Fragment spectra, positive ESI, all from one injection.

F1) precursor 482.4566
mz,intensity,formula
226.216,100,C14H28NO+
244.229,67,C14H30NO2+
227.220,22,
254.248,22,C16H32NO+
482.460,14,C30H60NO3+ precursor
245.227,9,C18H29+
272.253,5,
282.275,4,
255.230,3,
255.258,2,
229.223,2,
300.282,2,
283.266,2,
245.882,2,
195.097,2,
273.264,2,
185.113,2,
243.267,2,
415.335,1,
310.309,1,
426.198,1,
244.109,1,
Best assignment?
C30H60NO3+; most likely C30H59NO3 as [M+H]+. No structure assigned. Likely class: Fatty Acyls. Confidence 0.98. Elutes at 580 s.
Candidates for C30H59NO3 [M+H]+, with the chance of each: 0.16 CCCCCCCCCCCCCCCC(=O)OCCNC(=O)CCCCCCCCCCC (in silico) | 0.84 something else

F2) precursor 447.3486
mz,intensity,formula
149.024,100,C8H5O3+
445.243,35,
167.034,34,C8H7O4+
307.193,23,
141.158,20,
325.206,13,
197.076,11,
123.080,10,C8H11O+
85.101,9,C6H13+
168.035,9,
221.128,8,
445.314,7,
399.239,7,
447.351,4,C28H47O4+ precursor
Best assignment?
C28H47O4+; most likely C28H46O4 as [M+H]+. No structure assigned. Confidence 0.92. Elutes at 555 s.

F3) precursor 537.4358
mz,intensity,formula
537.438,100,C29H61O8+ precursor
327.202,82,C14H31O8+
133.085,60,
177.112,53,
221.139,29,
299.293,19,C19H39O2+
89.059,19,
343.320,18,C21H43O3+
535.361,17,
283.175,11,C12H27O7+
283.264,8,C18H35O2+
97.102,7,C7H13+
239.146,7,
357.335,7,C22H45O3+
265.165,7,C12H25O6+
328.210,7,
493.416,6,
211.238,5,
449.386,5,C25H53O6+ (C4H8O2 lost)
507.428,5,C28H59O7+ (CH2O lost)
265.249,4,
270.283,4,
Identity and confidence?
C29H61O8+; most likely C29H60O8 as [M+H]+. No structure assigned. Confidence 0.94. Elutes at 459 s.
Candidates for C29H60O8 [M+H]+, with the chance of each: 0.29 CCCCCCCCCCCCCCCOCCOCCOCCOCCOCCOCCOCCO | 0.71 something else

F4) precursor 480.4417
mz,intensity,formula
226.215,100,C14H28NO+
244.226,45,C14H30NO2+
227.220,13,
245.228,9,
480.441,9,
212.167,2,
339.196,1,
254.247,1,
237.221,1,
280.270,1,
463.421,1,
Best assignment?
The ion is C30H58NO3+. Confidence 0.98. Elutes at 558 s.

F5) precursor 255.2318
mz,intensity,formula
255.232,100,C16H31O2+ precursor
209.191,43,C14H25O+ (C2H6O lost)
191.179,31,C14H23+ (C2H8O2 lost)
205.196,16,C15H25+ (CH6O2 lost)
95.087,7,
109.102,7,C8H13+
223.203,7,
85.066,5,C5H9O+
206.195,5,
135.118,4,C10H15+
171.137,4,C10H19O2+ (C6H12 lost)
99.081,3,C6H11O+
153.129,3,
81.067,3,
105.072,3,
83.049,3,C5H7O+
141.131,3,
194.079,3,
115.077,3,
149.129,3,
151.153,3,
85.100,3,C6H13+
Which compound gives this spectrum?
The ion is C16H31O2+. Likely class: Fatty Acyls. Confidence 1.00. Elutes at 469 s.

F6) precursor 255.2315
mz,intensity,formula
255.232,100,C16H31O2+ precursor
209.190,45,C14H25O+ (C2H6O lost)
191.178,41,C14H23+ (C2H8O2 lost)
223.205,23,C15H27O+ (CH4O lost)
205.193,12,
95.087,10,
135.118,8,C10H15+
149.133,6,
210.191,6,
109.102,6,C8H13+
97.061,6,
121.102,5,C9H13+
111.114,5,
97.101,5,C7H13+
192.182,4,
123.120,4,
125.126,4,
81.072,3,
224.209,3,
98.109,3,
85.101,3,C6H13+
206.194,3,
Annotation?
The ion is C16H31O2+. Confidence 1.00. Elutes at 471 s.

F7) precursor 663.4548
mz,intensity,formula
663.452,100,C42H64O4P+ precursor
495.265,62,C30H40O4P+
439.200,39,C26H32O4P+
551.328,38,C34H48O4P+
383.140,30,C22H24O4P+
607.390,28,C38H56O4P+ (C4H8 lost)
327.079,27,
496.270,21,
552.332,18,
608.392,17,
440.203,9,
115.111,7,
384.142,5,
251.047,5,
328.080,3,
175.140,3,
231.187,3,
233.176,3,
297.277,3,
291.212,3,
117.090,3,
609.392,2,
Best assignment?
[M+H]+ of Tris(2,4-di-tert-butylphenyl)phosphate (C42H63O4P); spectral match. CC(C)(C)c1ccc(OP(=O)(Oc2ccc(C(C)(C)C)cc2C(C)(C)C)Oc2ccc(C(C)(C)C)cc2C(C)(C)C)c(C(C)(C)C)c1 No standard was run, so an isomer is possible. Elutes at 552 s.

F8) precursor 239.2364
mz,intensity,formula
95.086,100,C7H11+
239.237,45,C16H31O+ precursor
109.102,43,C8H13+
85.102,30,C6H13+
123.116,30,C9H15+
97.101,18,C7H13+
83.085,16,C6H11+
81.070,14,C6H9+
111.118,12,
99.116,12,C7H15+
137.133,12,C10H17+
221.231,9,
222.234,9,
96.088,8,
113.133,8,C8H17+
86.108,7,
114.126,4,
165.160,4,
151.147,4,
124.114,3,
93.065,3,
141.158,2,
Annotation?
The ion is C16H31O+. Likely class: Fatty Acyls. Possibly formed in the source. Confidence 1.00. Elutes at 460 s.

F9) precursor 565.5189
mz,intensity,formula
283.264,100,C18H35O2+
265.254,98,C18H33O+
284.266,36,
266.256,29,
247.245,25,
199.170,9,C12H23O2+
529.497,9,C36H65O2+ (2 H2O lost)
309.277,8,C20H37O2+
195.175,6,C13H23O+
95.084,6,C7H11+
547.507,6,C36H67O3+ (H2O lost)
530.499,6,
163.153,6,
181.158,6,C12H21O+
171.138,6,C10H19O2+
248.251,5,
241.220,5,
97.101,5,C7H13+
213.187,4,
563.429,4,
107.087,4,
149.133,4,C11H17+
What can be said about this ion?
The ion is C36H69O4+. Likely class: Fatty Acyls. Confidence 1.00. Elutes at 467 s.

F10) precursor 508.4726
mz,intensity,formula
226.216,100,C14H28NO+
244.228,44,C14H30NO2+
254.248,36,C16H32NO+
227.219,19,
508.475,17,C32H62NO3+ precursor
272.260,11,
245.229,9,
282.278,7,C18H36NO+
255.250,6,
253.259,3,
300.300,2,
183.174,2,
273.257,2,
311.315,2,
254.316,2,
487.813,2,
124.092,2,
256.234,2,
199.198,2,
360.097,2,
246.230,2,
141.161,1,
Annotation?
Lipid Cer 32:2;O2 (C32H61NO3, [M+H]+); chains and positions are not fixed. Confidence 0.90. Elutes at 586 s.

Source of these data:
Organism: Homo sapiens
Mass spectrometer: maXis
Preparation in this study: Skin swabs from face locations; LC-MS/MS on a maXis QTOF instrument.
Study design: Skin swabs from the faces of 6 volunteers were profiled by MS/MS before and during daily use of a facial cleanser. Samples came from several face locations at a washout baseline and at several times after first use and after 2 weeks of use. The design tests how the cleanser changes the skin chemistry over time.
Time: day 14, 0 hours after use
Treatment: Colgate facial cleanser
Material: facial skin swab
Data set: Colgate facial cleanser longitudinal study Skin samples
Tags: Facial cleanser, skin, temporal
Accession: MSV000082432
